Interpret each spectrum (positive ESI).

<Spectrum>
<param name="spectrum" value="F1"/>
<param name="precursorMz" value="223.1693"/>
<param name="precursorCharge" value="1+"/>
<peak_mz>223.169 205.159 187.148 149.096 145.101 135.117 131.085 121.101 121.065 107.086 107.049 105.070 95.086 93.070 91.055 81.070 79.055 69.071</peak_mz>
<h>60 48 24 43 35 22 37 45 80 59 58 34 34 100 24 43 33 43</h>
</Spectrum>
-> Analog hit: 5-hydroxyculmorin | CC1(C)C(O)CCC2(C)C3C(O)CC2(C)C(O)C31 | [M+H-H2O]+ | delta -14.0157 | -CH2. That gives C14H23O2+. The link is tentative. Collision energy 27.5.
Assigned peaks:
  223.169 precursor
  205.159 C14H21O+ (H2O lost)
  187.148 C14H19+ (2 H2O lost)
  149.096 C10H13O+ (C4H10O lost)
  145.101 C11H13+ (C3H10O2 lost)
  135.117 C10H15+ (C4H8O2 lost)
  121.101 C9H13+
  121.065 C8H9O+
  107.086 C8H11+
  105.070 C8H9+
  95.086 C7H11+
  93.070 C7H9+
  91.055 C7H7+
  81.070 C6H9+
  79.055 C6H7+
  69.071 C5H9+

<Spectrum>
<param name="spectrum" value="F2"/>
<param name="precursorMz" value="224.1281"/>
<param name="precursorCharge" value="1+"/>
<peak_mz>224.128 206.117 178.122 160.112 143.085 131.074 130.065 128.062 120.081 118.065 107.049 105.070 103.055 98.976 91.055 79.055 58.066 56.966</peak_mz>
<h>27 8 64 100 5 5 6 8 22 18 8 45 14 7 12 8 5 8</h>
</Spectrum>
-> Composition C12H18NO3+; not identified further. Class: Carboxylic acids and derivatives. Collision energy 27.5.
Assigned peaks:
  224.128 precursor
  206.117 C12H16NO2+ (H2O lost)
  178.122 C11H16NO+ (CH2O2 lost)
  160.112 C11H14N+ (CH2O2 + H2O lost)
  143.085 C11H11+ (CH7NO3 lost)
  130.065 C9H8N+ (C3H10O3 lost)
  120.081 C8H10N+
  118.065 C8H8N+
  107.049 C7H7O+
  105.070 C8H9+
  103.055 C8H7+
  91.055 C7H7+
  79.055 C6H7+
  58.066 C3H8N+

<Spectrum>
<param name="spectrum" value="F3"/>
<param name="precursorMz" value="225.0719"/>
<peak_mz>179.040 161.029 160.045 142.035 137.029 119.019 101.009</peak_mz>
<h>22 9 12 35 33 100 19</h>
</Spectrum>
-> Unassigned. Collision energy 27.5.

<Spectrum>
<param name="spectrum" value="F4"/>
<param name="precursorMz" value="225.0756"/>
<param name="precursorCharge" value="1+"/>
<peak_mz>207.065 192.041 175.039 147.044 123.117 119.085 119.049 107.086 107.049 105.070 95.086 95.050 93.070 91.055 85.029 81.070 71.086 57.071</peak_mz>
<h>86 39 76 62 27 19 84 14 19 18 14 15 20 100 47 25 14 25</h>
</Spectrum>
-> Formula C11H12O5, ion [M+H]+. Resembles Sinapic acid (COc1cc(C=CC(=O)O)cc(OC)c1O) but not peak for peak; possibly an isomer. Collision energy 27.5.
Assigned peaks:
  207.065 C11H11O4+ (H2O lost)
  192.041 C10H8O4+•
  175.039 C10H7O3+ (CH6O2 lost)
  147.044 C9H7O2+ (C2H6O3 lost)
  119.049 C8H7O+
  107.049 C7H7O+
  95.050 C6H7O+
  91.055 C7H7+

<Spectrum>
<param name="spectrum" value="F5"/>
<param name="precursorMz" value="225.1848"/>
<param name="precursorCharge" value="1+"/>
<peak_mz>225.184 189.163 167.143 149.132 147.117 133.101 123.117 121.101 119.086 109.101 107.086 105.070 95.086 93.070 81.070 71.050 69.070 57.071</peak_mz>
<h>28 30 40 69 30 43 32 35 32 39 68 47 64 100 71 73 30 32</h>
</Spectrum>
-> Composition C14H25O2+; not identified further. Collision energy 27.5.
Assigned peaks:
  225.184 precursor
  189.163 C14H21+ (2 H2O lost)
  167.143 C11H19O+ (C3H6O lost)
  149.132 C11H17+ (C3H8O2 lost)
  147.117 C11H15+ (C3H10O2 lost)
  123.117 C9H15+
  121.101 C9H13+
  119.086 C9H11+
  109.101 C8H13+
  107.086 C8H11+
  105.070 C8H9+
  95.086 C7H11+
  93.070 C7H9+
  81.070 C6H9+
  71.050 C4H7O+
  69.070 C5H9+
  57.071 C4H9+

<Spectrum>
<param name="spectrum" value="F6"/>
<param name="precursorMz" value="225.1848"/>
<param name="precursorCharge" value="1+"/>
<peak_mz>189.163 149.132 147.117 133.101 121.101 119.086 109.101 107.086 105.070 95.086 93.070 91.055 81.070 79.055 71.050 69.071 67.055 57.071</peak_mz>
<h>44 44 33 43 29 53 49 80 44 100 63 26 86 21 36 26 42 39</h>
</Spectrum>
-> Composition C14H25O2+; not identified further. Collision energy 27.5.
Assigned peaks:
  189.163 C14H21+ (2 H2O lost)
  149.132 C11H17+ (C3H8O2 lost)
  147.117 C11H15+ (C3H10O2 lost)
  121.101 C9H13+
  119.086 C9H11+
  109.101 C8H13+
  107.086 C8H11+
  105.070 C8H9+
  95.086 C7H11+
  93.070 C7H9+
  91.055 C7H7+
  81.070 C6H9+
  79.055 C6H7+
  71.050 C4H7O+
  69.071 C5H9+
  67.055 C5H7+
  57.071 C4H9+

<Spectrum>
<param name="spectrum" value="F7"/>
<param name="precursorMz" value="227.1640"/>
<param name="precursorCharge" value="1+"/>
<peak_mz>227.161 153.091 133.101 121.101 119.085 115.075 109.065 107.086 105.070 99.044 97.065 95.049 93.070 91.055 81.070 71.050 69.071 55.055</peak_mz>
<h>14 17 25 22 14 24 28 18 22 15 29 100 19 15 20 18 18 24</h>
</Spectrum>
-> Ion C13H23O3+, likely [M+H]+ of C13H22O3; structure open. Collision energy 27.5.
Assigned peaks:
  153.091 C9H13O2+ (C4H10O lost)
  133.101 C10H13+ (C3H10O3 lost)
  121.101 C9H13+
  119.085 C9H11+
  115.075 C6H11O2+
  109.065 C7H9O+
  107.086 C8H11+
  105.070 C8H9+
  99.044 C5H7O2+
  97.065 C6H9O+
  95.049 C6H7O+
  93.070 C7H9+
  91.055 C7H7+
  81.070 C6H9+
  71.050 C4H7O+
  69.071 C5H9+
  55.055 C4H7+

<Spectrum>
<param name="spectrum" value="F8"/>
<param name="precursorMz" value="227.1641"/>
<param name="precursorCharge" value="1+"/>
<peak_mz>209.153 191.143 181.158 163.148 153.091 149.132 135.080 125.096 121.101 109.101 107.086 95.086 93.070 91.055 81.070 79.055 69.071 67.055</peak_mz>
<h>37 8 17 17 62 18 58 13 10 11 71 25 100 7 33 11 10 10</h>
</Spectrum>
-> Ion C13H23O3+, likely [M+H]+ of C13H22O3; structure open. Collision energy 27.5.
Assigned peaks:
  209.153 C13H21O2+ (H2O lost)
  191.143 C13H19O+ (2 H2O lost)
  181.158 C12H21O+ (CH2O2 lost)
  163.148 C12H19+ (CH2O2 + H2O lost)
  153.091 C9H13O2+ (C4H10O lost)
  149.132 C11H17+ (C2H6O3 lost)
  125.096 C8H13O+
  121.101 C9H13+
  109.101 C8H13+
  107.086 C8H11+
  95.086 C7H11+
  93.070 C7H9+
  91.055 C7H7+
  81.070 C6H9+
  79.055 C6H7+
  69.071 C5H9+
  67.055 C5H7+

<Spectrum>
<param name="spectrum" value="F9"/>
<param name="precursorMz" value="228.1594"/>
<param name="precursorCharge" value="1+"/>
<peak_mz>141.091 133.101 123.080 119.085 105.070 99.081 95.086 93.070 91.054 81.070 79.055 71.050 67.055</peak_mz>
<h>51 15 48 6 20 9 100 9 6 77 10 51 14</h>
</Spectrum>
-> Ion C12H22NO3+, likely [M+NH4]+ of C12H18O3; structure open. Collision energy 27.5.
Assigned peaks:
  141.091 C8H13O2+ (C4H9NO lost)
  133.101 C10H13+ (C2H9NO3 lost)
  123.080 C8H11O+
  119.085 C9H11+
  105.070 C8H9+
  99.081 C6H11O+
  95.086 C7H11+
  93.070 C7H9+
  91.054 C7H7+
  81.070 C6H9+
  79.055 C6H7+
  71.050 C4H7O+
  67.055 C5H7+

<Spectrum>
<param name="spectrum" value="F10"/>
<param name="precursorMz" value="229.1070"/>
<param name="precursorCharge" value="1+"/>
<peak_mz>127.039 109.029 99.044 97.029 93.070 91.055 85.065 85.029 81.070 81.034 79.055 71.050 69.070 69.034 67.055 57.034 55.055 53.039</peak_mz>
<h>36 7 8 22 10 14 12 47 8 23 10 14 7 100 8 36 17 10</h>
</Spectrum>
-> Composition C11H17O5+; not identified further. Collision energy 27.5.
Assigned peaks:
  127.039 C6H7O3+
  109.029 C6H5O2+
  99.044 C5H7O2+
  97.029 C5H5O2+
  93.070 C7H9+
  91.055 C7H7+
  85.065 C5H9O+
  85.029 C4H5O2+
  81.070 C6H9+
  81.034 C5H5O+
  79.055 C6H7+
  71.050 C4H7O+
  69.070 C5H9+
  69.034 C4H5O+
  67.055 C5H7+
  57.034 C3H5O+
  55.055 C4H7+
  53.039 C4H5+

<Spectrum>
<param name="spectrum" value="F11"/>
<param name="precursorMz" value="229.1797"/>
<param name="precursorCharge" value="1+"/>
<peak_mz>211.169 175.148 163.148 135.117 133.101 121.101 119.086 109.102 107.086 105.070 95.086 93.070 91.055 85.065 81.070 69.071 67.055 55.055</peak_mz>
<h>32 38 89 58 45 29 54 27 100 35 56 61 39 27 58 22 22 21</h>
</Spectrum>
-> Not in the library, but it fragments like 12-Hydroxy lauric acid (O=C(O)CCCCCCCCCCCO) offset by +12.0000 = +C. Ion C13H25O3+, neutral C13H24O3. The link is tentative. Collision energy 27.5.
Assigned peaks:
  211.169 C13H23O2+ (H2O lost)
  175.148 C13H19+ (3 H2O lost)
  163.148 C12H19+ (CH6O3 lost)
  135.117 C10H15+ (C3H10O3 lost)
  133.101 C10H13+ (C3H12O3 lost)
  121.101 C9H13+
  119.086 C9H11+
  109.102 C8H13+
  107.086 C8H11+
  105.070 C8H9+
  95.086 C7H11+
  93.070 C7H9+
  91.055 C7H7+
  85.065 C5H9O+
  81.070 C6H9+
  69.071 C5H9+
  67.055 C5H7+
  55.055 C4H7+

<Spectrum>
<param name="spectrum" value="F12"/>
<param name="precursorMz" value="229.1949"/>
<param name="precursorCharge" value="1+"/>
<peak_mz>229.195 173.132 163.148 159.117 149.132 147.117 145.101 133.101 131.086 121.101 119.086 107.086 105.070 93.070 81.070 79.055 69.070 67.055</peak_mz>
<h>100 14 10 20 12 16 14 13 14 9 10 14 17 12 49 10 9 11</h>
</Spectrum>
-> Composition C17H25+; not identified further. Collision energy 27.5.
Assigned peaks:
  229.195 precursor
  173.132 C13H17+ (C4H8 lost)
  163.148 C12H19+ (C5H6 lost)
  159.117 C12H15+ (C5H10 lost)
  149.132 C11H17+ (C6H8 lost)
  147.117 C11H15+ (C6H10 lost)
  145.101 C11H13+ (C6H12 lost)
  133.101 C10H13+ (C7H12 lost)
  131.086 C10H11+ (C7H14 lost)
  121.101 C9H13+
  119.086 C9H11+
  107.086 C8H11+
  105.070 C8H9+
  93.070 C7H9+
  81.070 C6H9+
  79.055 C6H7+
  69.070 C5H9+
  67.055 C5H7+

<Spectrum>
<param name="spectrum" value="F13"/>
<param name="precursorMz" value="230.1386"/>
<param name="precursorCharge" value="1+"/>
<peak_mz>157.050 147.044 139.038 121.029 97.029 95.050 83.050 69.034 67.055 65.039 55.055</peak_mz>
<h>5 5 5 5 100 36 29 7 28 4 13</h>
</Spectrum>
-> Ion C11H20NO4+, likely [M+NH4]+ of C11H16O4; structure open. Collision energy 27.5.
Assigned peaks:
  157.050 C7H9O4+ (C4H11N lost)
  121.029 C7H5O2+
  97.029 C5H5O2+
  95.050 C6H7O+
  83.050 C5H7O+
  69.034 C4H5O+
  67.055 C5H7+
  65.039 C5H5+
  55.055 C4H7+

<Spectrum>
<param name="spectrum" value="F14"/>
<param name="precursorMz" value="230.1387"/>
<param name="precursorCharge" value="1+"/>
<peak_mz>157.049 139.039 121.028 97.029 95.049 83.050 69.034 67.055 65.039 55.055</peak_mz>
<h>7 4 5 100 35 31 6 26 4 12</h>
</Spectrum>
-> Ion C11H20NO4+, likely [M+NH4]+ of C11H16O4; structure open. Collision energy 27.5.
Assigned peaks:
  157.049 C7H9O4+ (C4H11N lost)
  121.028 C7H5O2+
  97.029 C5H5O2+
  95.049 C6H7O+
  83.050 C5H7O+
  69.034 C4H5O+
  67.055 C5H7+
  65.039 C5H5+
  55.055 C4H7+

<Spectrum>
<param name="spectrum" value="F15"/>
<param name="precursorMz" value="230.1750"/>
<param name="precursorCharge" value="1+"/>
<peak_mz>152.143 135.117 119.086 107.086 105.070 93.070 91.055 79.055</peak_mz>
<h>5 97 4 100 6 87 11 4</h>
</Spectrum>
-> Ion C12H24NO3+, likely [M+NH4]+ of C12H20O3; structure open. Collision energy 27.5.
Structure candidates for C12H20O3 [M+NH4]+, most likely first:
  CC(=O)OC1CC(C(C)(C)O)CC=C1C, p=0.28
  CC(=O)OC1CC2C(CC1(C)O)C2(C)C, p=0.03
  not listed, p=0.69
Assigned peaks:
  152.143 C10H18N+ (C2H6O3 lost)
  135.117 C10H15+ (C2H9NO3 lost)
  119.086 C9H11+
  107.086 C8H11+
  105.070 C8H9+
  93.070 C7H9+
  91.055 C7H7+
  79.055 C6H7+

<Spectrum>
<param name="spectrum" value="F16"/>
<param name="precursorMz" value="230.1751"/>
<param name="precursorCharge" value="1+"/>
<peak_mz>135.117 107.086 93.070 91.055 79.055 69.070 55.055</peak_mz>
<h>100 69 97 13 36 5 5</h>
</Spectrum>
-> Ion C12H24NO3+, likely [M+NH4]+ of C12H20O3; structure open. Collision energy 27.5.
Structure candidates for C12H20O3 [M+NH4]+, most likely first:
  CC(=O)OC1CC(C(C)(C)O)CC=C1C, p=0.28
  CC(=O)OC1CC2C(CC1(C)O)C2(C)C, p=0.03
  not listed, p=0.69
Assigned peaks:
  135.117 C10H15+ (C2H9NO3 lost)
  107.086 C8H11+
  93.070 C7H9+
  91.055 C7H7+
  79.055 C6H7+
  69.070 C5H9+
  55.055 C4H7+

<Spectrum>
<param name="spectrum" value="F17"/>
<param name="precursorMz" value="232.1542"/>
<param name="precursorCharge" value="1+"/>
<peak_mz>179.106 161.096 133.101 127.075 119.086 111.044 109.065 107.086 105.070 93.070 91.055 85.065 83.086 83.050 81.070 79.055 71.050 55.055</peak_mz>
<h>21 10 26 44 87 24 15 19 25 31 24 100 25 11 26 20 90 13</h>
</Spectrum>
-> Ion C11H22NO4+, likely [M+NH4]+ of C11H18O4; structure open. Collision energy 27.5.
Assigned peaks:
  179.106 C11H15O2+ (2 H2O + NH3 lost)
  161.096 C11H13O+ (H9NO3 lost)
  133.101 C10H13+ (CH9NO4 lost)
  127.075 C7H11O2+
  119.086 C9H11+
  111.044 C6H7O2+
  109.065 C7H9O+
  107.086 C8H11+
  105.070 C8H9+
  93.070 C7H9+
  91.055 C7H7+
  85.065 C5H9O+
  83.086 C6H11+
  83.050 C5H7O+
  81.070 C6H9+
  79.055 C6H7+
  71.050 C4H7O+
  55.055 C4H7+

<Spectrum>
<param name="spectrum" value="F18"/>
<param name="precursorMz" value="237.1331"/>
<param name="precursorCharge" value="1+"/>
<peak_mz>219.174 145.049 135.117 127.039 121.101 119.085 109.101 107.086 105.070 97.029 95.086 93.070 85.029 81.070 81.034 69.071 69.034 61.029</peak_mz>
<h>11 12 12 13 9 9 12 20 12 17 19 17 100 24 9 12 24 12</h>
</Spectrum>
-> Ion C10H21O6+, likely [M+H]+ of C10H20O6; structure open. Collision energy 27.5.
Assigned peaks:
  127.039 C6H7O3+
  121.101 C9H13+
  119.085 C9H11+
  109.101 C8H13+
  107.086 C8H11+
  105.070 C8H9+
  97.029 C5H5O2+
  95.086 C7H11+
  93.070 C7H9+
  85.029 C4H5O2+
  81.070 C6H9+
  81.034 C5H5O+
  69.071 C5H9+
  69.034 C4H5O+
  61.029 C2H5O2+

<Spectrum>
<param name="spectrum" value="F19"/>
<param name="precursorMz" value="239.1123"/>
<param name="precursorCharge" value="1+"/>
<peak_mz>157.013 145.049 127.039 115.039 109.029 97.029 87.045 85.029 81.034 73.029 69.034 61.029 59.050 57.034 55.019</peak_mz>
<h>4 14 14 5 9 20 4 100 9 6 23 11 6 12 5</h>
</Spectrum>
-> Ion C9H19O7+, likely [M+H]+ of C9H18O7; structure open. Class: Organooxygen compounds. Collision energy 27.5.
Assigned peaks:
  145.049 C6H9O4+ (C3H10O3 lost)
  127.039 C6H7O3+
  115.039 C5H7O3+
  109.029 C6H5O2+
  97.029 C5H5O2+
  87.045 C4H7O2+
  85.029 C4H5O2+
  81.034 C5H5O+
  73.029 C3H5O2+
  69.034 C4H5O+
  61.029 C2H5O2+
  59.050 C3H7O+
  57.034 C3H5O+
  55.019 C3H3O+

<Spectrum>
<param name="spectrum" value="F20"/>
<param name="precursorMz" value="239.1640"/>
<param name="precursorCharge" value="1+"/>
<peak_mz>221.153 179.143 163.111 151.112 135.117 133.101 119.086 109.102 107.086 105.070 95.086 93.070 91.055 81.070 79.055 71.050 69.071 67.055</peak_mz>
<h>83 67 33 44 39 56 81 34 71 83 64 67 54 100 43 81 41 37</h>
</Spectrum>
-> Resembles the [M+H-2H2O]+ spectrum of FA 18:2;O3 (m/z 293.2111); the precursor differs by -C4H6. That gives C14H23O3+. The formula is firmer than the structure. Collision energy 27.5.
Assigned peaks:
  221.153 C14H21O2+ (H2O lost)
  163.111 C11H15O+ (C3H8O2 lost)
  151.112 C10H15O+ (C4H8O2 lost)
  135.117 C10H15+
  133.101 C10H13+
  119.086 C9H11+
  109.102 C8H13+
  107.086 C8H11+
  105.070 C8H9+
  95.086 C7H11+
  93.070 C7H9+
  91.055 C7H7+
  81.070 C6H9+
  79.055 C6H7+
  71.050 C4H7O+
  69.071 C5H9+
  67.055 C5H7+

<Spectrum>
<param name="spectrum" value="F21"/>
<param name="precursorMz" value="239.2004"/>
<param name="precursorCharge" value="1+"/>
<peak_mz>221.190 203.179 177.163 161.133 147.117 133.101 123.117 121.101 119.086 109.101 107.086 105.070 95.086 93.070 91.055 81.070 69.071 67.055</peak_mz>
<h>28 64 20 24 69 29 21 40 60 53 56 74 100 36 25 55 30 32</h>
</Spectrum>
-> Ion C15H27O2+, likely [M+H]+ of C15H26O2; structure open. Class: Prenol lipids. Collision energy 27.5.
Assigned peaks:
  221.190 C15H25O+ (H2O lost)
  203.179 C15H23+ (2 H2O lost)
  177.163 C13H21+ (C2H6O2 lost)
  161.133 C12H17+ (C3H10O2 lost)
  123.117 C9H15+
  121.101 C9H13+
  119.086 C9H11+
  109.101 C8H13+
  107.086 C8H11+
  105.070 C8H9+
  95.086 C7H11+
  93.070 C7H9+
  91.055 C7H7+
  81.070 C6H9+
  69.071 C5H9+
  67.055 C5H7+

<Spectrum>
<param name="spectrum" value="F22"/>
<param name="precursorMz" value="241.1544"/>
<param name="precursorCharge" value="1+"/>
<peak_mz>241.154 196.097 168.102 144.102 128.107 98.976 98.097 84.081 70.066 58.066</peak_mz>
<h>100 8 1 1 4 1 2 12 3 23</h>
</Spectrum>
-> Composition C12H21N2O3+; not identified further. Class: Carboxylic acids and derivatives. Collision energy 27.5.
Structure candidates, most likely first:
  N,N-dimethyl-prolyl-proline, C[N+]1(C)CCCC1C(=O)N1CCCC1C(=O)O as [M]+, p=0.30
  CN(C)CCC=CC(=O)N1CCCC1C(=O)O as [M+H]+ (in silico), p=0.03
  not listed, p=0.67
Assigned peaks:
  241.154 precursor
  196.097 C10H14NO3+ (C2H7N lost)
  168.102 C9H14NO2+ (C3H7NO lost)
  144.102 C7H14NO2+ (C5H7NO lost)
  128.107 C7H14NO+
  98.097 C6H12N+
  84.081 C5H10N+
  70.066 C4H8N+
  58.066 C3H8N+

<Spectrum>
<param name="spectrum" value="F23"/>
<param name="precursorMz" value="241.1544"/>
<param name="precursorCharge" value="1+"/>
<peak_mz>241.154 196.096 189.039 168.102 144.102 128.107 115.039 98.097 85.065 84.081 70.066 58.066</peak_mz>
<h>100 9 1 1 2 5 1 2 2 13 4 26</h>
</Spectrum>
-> Composition C12H21N2O3+; not identified further. Class: Carboxylic acids and derivatives. Collision energy 27.5.
Structure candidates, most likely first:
  N,N-dimethyl-prolyl-proline, C[N+]1(C)CCCC1C(=O)N1CCCC1C(=O)O as [M]+, p=0.30
  CN(C)CCC=CC(=O)N1CCCC1C(=O)O as [M+H]+ (in silico), p=0.03
  not listed, p=0.67
Assigned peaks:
  241.154 precursor
  196.096 C10H14NO3+ (C2H7N lost)
  168.102 C9H14NO2+ (C3H7NO lost)
  144.102 C7H14NO2+ (C5H7NO lost)
  128.107 C7H14NO+
  115.039 C5H7O3+
  98.097 C6H12N+
  85.065 C5H9O+
  84.081 C5H10N+
  70.066 C4H8N+
  58.066 C3H8N+

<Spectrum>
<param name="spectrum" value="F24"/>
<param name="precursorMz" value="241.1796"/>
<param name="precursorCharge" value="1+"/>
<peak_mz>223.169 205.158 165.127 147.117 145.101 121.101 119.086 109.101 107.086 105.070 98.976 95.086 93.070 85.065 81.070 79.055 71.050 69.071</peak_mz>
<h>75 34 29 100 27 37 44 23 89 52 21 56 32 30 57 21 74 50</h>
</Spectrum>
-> Ion C14H25O3+, likely [M+H]+ of C14H24O3; structure open. Collision energy 27.5.
Assigned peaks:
  223.169 C14H23O2+ (H2O lost)
  205.158 C14H21O+ (2 H2O lost)
  165.127 C11H17O+ (C3H8O2 lost)
  147.117 C11H15+ (C3H10O3 lost)
  145.101 C11H13+ (C3H12O3 lost)
  121.101 C9H13+
  119.086 C9H11+
  109.101 C8H13+
  107.086 C8H11+
  105.070 C8H9+
  95.086 C7H11+
  93.070 C7H9+
  85.065 C5H9O+
  81.070 C6H9+
  79.055 C6H7+
  71.050 C4H7O+
  69.071 C5H9+

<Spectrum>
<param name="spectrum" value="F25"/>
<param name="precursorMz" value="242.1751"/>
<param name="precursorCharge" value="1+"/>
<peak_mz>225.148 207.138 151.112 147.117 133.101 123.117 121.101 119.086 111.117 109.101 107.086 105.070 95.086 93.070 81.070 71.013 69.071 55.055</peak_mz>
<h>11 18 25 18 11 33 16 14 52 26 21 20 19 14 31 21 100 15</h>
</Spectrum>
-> Ion C13H24NO3+, likely [M+NH4]+ of C13H20O3; structure open. Collision energy 27.5.
Structure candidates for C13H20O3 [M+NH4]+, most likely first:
  CC(=O)C=CC(=O)C1(C)CC(O)CC1(C)C, p=0.08
  CC(=O)OC=CC12OC1(C)CCCC2(C)C, p=0.07
  not listed, p=0.85
Assigned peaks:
  225.148 C13H21O3+ (NH3 lost)
  207.138 C13H19O2+ (H2O + NH3 lost)
  151.112 C10H15O+ (C3H9NO2 lost)
  147.117 C11H15+ (C2H9NO3 lost)
  133.101 C10H13+
  123.117 C9H15+
  121.101 C9H13+
  119.086 C9H11+
  111.117 C8H15+
  109.101 C8H13+
  107.086 C8H11+
  105.070 C8H9+
  95.086 C7H11+
  93.070 C7H9+
  81.070 C6H9+
  71.013 C3H3O2+
  69.071 C5H9+
  55.055 C4H7+

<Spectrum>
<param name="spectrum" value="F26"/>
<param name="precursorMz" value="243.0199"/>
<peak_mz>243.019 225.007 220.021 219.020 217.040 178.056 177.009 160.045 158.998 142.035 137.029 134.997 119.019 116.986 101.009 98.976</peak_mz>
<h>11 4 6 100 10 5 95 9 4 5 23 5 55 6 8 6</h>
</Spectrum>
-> Unknown. Collision energy 27.5.

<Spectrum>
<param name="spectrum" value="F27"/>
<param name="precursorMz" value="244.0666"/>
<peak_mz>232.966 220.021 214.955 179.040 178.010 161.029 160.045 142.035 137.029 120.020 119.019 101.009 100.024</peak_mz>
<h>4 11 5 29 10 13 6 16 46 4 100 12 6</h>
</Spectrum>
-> Unassigned. Collision energy 27.5.

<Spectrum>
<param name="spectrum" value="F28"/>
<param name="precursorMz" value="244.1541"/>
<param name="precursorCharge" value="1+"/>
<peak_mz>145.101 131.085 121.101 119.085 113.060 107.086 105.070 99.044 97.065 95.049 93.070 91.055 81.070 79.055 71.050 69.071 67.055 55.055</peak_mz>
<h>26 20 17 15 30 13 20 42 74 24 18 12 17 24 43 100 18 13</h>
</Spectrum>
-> Ion C12H22NO4+, likely [M+NH4]+ of C12H18O4; structure open. Collision energy 27.5.
Assigned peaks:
  145.101 C11H13+ (CH9NO4 lost)
  131.085 C10H11+
  121.101 C9H13+
  119.085 C9H11+
  113.060 C6H9O2+
  107.086 C8H11+
  105.070 C8H9+
  99.044 C5H7O2+
  97.065 C6H9O+
  95.049 C6H7O+
  93.070 C7H9+
  91.055 C7H7+
  81.070 C6H9+
  79.055 C6H7+
  71.050 C4H7O+
  69.071 C5H9+
  67.055 C5H7+
  55.055 C4H7+

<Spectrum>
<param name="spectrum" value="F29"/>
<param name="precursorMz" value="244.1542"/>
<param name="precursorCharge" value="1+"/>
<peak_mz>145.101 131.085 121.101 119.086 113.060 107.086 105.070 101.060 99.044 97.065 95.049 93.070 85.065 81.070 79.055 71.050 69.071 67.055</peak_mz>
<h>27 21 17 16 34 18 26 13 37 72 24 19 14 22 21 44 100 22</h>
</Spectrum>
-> Ion C12H22NO4+, likely [M+NH4]+ of C12H18O4; structure open. Collision energy 27.5.
Assigned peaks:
  145.101 C11H13+ (CH9NO4 lost)
  131.085 C10H11+
  121.101 C9H13+
  119.086 C9H11+
  113.060 C6H9O2+
  107.086 C8H11+
  105.070 C8H9+
  101.060 C5H9O2+
  99.044 C5H7O2+
  97.065 C6H9O+
  95.049 C6H7O+
  93.070 C7H9+
  85.065 C5H9O+
  81.070 C6H9+
  79.055 C6H7+
  71.050 C4H7O+
  69.071 C5H9+
  67.055 C5H7+

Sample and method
Study organism: Illicium henryi
Instrument: Q Exactive
Study: Reference metabolome of Illicium henryi, several tissues, redundant spectra removed
